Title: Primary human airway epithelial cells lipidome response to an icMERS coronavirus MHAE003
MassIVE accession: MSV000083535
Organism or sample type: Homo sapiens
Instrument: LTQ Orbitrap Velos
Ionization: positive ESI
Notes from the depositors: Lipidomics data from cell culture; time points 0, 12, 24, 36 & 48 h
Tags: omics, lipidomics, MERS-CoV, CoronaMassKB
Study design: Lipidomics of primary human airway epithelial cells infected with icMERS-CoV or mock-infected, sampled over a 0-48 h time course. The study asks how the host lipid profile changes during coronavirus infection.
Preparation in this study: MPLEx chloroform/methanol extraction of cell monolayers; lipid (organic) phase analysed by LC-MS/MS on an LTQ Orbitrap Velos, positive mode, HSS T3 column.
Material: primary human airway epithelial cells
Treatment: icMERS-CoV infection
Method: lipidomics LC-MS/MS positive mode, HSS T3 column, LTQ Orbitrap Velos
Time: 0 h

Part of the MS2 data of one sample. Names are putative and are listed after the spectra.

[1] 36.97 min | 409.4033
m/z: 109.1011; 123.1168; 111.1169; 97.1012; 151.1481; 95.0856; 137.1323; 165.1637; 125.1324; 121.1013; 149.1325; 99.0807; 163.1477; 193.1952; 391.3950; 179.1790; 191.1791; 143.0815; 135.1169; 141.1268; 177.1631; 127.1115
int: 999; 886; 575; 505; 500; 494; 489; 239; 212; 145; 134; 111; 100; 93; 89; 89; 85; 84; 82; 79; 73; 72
ann: C8H13+; C9H15+; C8H15+; C7H13+; C11H19+; C7H11+; C10H17+; C12H21+; C9H17+; C9H13+; C11H17+; C6H11O+; C12H19+; C14H25+; C27H51O+ loss of H2O; C13H23+; C14H23+; -; C10H15+; C9H17O+; C13H21+; C8H15O+
[2] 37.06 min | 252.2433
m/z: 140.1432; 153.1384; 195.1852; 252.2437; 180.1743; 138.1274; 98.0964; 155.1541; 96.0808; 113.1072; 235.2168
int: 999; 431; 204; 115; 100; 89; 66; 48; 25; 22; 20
ann: C9H18N+; C9H17N2+ loss of C6H13N; C12H23N2+ loss of C3H7N; C15H30N3+ precursor; C12H22N+ loss of C3H8N2; C9H16N+; C6H12N+; C9H19N2+ loss of C6H11N; -; -; -
[3] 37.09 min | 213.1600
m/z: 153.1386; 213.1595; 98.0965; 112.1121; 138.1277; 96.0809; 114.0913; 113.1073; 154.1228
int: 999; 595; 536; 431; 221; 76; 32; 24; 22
ann: C9H17N2+ loss of C2H4O2; C11H21N2O2+ precursor; C6H12N+; C7H14N+; C9H16N+ loss of C2H5NO2; C6H10N+; -; -; -
[4] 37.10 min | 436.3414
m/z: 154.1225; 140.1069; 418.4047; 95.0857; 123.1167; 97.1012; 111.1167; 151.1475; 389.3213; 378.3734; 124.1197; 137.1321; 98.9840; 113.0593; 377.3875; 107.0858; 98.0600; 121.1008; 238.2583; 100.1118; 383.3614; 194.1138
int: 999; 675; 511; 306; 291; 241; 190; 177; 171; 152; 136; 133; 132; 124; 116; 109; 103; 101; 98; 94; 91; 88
ann: C9H16NO+; C8H14NO+; -; C7H11+; C9H15+; C7H13+; C8H15+; C11H19+; -; -; -; C10H17+; -; C6H9O2+; -; C8H11+; C5H8NO+; C9H13+; -; C6H14N+; -; -
[5] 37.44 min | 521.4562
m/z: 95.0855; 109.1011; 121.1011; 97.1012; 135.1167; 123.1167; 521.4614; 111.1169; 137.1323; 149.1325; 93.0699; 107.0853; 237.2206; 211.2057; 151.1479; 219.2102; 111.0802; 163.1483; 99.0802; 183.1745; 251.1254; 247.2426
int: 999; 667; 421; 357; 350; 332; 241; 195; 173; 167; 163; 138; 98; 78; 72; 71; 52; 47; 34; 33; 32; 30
ann: C7H11+; C8H13+; C9H13+; C7H13+; C10H15+; C9H15+; C33H61O4+ precursor; C8H15+; C10H17+; C11H17+; C7H9+; C8H11+; C16H29O+; C14H27O+; C11H19+; C16H27+; C7H11O+; C12H19+; -; -; -; -
[6] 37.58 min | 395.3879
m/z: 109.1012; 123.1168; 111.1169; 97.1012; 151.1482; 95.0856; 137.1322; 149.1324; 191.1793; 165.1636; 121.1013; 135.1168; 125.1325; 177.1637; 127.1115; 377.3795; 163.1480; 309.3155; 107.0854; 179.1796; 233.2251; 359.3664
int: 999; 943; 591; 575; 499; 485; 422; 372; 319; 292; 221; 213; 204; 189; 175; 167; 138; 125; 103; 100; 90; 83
ann: C8H13+; C9H15+; C8H15+; C7H13+; C11H19+; C7H11+; C10H17+; C11H17+; C14H23+; C12H21+; C9H13+; C10H15+; C9H17+; C13H21+; C8H15O+; C26H49O+ loss of H2O; C12H19+; C21H41O+ loss of C5H10O; C8H11+; C13H23+; -; C26H47+ loss of 2 H2O
[7] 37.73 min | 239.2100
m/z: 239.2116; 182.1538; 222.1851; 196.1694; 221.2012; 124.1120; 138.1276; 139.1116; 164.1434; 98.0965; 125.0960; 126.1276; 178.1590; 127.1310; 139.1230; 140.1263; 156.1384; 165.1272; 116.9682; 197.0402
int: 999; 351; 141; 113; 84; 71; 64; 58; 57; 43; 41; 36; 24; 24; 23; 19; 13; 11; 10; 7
ann: C14H27N2O+ precursor; C11H20NO+ loss of C3H7N; C14H24NO+ loss of NH3; C12H22NO+ loss of C2H5N; C14H25N2+ loss of H2O; C8H14N+; C9H16N+; C9H15O+; C11H18N+ loss of C3H9NO; C6H12N+; C8H13O+; C8H16N+; C12H20N+ loss of C2H7NO; -; C8H15N2+; -; -; -; -; -
[8] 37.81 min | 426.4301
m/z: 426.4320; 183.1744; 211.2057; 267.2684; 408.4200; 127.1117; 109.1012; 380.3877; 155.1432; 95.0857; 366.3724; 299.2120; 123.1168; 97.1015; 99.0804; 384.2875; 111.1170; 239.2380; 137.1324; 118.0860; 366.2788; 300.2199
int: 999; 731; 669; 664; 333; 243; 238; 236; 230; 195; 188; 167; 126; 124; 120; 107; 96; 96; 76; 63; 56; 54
ann: C27H56NO2+ precursor; C12H23O+; C14H27O+; C18H35O+; C27H54NO+ loss of H2O; C8H15O+; C8H13+; C25H50NO+ loss of C2H6O; C10H19O+; C7H11+; C24H48NO+ loss of C3H8O; -; C9H15+; C7H13+; C6H11O+; -; C8H15+; C16H31O+; C10H17+; C5H12NO2+; -; -

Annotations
1 (409.4033): Likely formula C27H52O2 ([M+H]+, ion C27H53O2+).
2 (252.2433): Likely formula C15H29N3 ([M+H]+, ion C15H30N3+).
3 (213.1600): Likely formula C11H20N2O2 ([M+H]+, ion C11H21N2O2+). Estimated probability 0.90.
4 (436.3414): Ion formula C26H46NO4+; adduct and structure open. Estimated probability 0.96.
5 (521.4562): Likely formula C33H62O5 ([M+H-H2O]+, ion C33H61O4+).
6 (395.3879): Likely formula C26H50O2 ([M+H]+, ion C26H51O2+). Estimated probability 0.81.
7 (239.2100): Ion formula C14H27N2O+; adduct and structure open. Estimated probability 0.95.
8 (426.4301): Ion formula C27H56NO2+; adduct and structure open. Estimated probability 0.97.
